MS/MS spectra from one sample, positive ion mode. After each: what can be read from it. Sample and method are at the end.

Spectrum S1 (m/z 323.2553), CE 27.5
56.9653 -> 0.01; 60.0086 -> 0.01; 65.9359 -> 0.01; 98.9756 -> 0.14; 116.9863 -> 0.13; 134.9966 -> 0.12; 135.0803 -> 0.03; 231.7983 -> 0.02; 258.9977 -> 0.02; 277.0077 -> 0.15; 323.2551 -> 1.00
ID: No annotation.

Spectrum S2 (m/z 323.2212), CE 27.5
55.0185 -> 0.22 (C3H3O+); 55.0550 -> 0.50 (C4H7+); 67.0549 -> 0.95 (C5H7+); 69.0705 -> 0.24 (C5H9+); 79.0547 -> 0.62 (C6H7+); 81.0704 -> 1.00 (C6H9+); 83.0496 -> 0.21 (C5H7O+); 91.0546 -> 0.70 (C7H7+); 93.0702 -> 0.66 (C7H9+); 95.0859 -> 0.29 (C7H11+); 105.0701 -> 0.63 (C8H9+); 107.0859 -> 0.55 (C8H11+); 109.1014 -> 0.63 (C8H13+); 119.0853 -> 0.20 (C9H11+); 133.1009 -> 0.82 (C10H13+); 151.1113 -> 0.51 (C10H15O+); 273.1841 -> 0.20 (C18H25O2+ loss of CH6O2); 291.1939 -> 0.30
ID: Ion formula C19H31O4+; adduct and structure open.

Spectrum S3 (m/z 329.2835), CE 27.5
67.0549 -> 0.34 (C5H7+); 69.0705 -> 0.45 (C5H9+); 81.0703 -> 0.69 (C6H9+); 93.0702 -> 0.93 (C7H9+); 95.0859 -> 0.73 (C7H11+); 105.0701 -> 0.61 (C8H9+); 107.0858 -> 1.00 (C8H11+); 109.1014 -> 0.65 (C8H13+); 119.0856 -> 0.76 (C9H11+); 121.1013 -> 0.54 (C9H13+); 133.1010 -> 0.49 (C10H13+); 135.1165 -> 0.40 (C10H15+); 145.1011 -> 0.40 (C11H13+); 147.1165 -> 0.37 (C11H15+); 159.1167 -> 0.46 (C12H15+); 173.1323 -> 0.47 (C13H17+); 311.2719 -> 0.34; 329.2833 -> 0.35 (C23H37O+ precursor)
ID: Ion formula C23H37O+; adduct and structure open.

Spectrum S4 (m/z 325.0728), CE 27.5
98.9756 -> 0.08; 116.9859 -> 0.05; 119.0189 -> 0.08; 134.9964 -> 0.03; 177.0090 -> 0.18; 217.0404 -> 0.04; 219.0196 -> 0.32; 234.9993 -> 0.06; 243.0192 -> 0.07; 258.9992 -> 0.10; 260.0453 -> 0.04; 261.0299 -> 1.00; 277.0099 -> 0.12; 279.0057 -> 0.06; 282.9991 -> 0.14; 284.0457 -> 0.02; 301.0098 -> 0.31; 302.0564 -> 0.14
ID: No confident match or formula.

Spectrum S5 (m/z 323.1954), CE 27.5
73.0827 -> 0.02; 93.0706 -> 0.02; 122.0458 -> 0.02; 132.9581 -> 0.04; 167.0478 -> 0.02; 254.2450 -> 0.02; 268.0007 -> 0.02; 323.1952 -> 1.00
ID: No annotation.

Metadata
Organism listed for the study: Cercis glabra
Acquired on: Q Exactive
Project: Reference metabolome of Cercis glabra, several tissues, redundant spectra removed
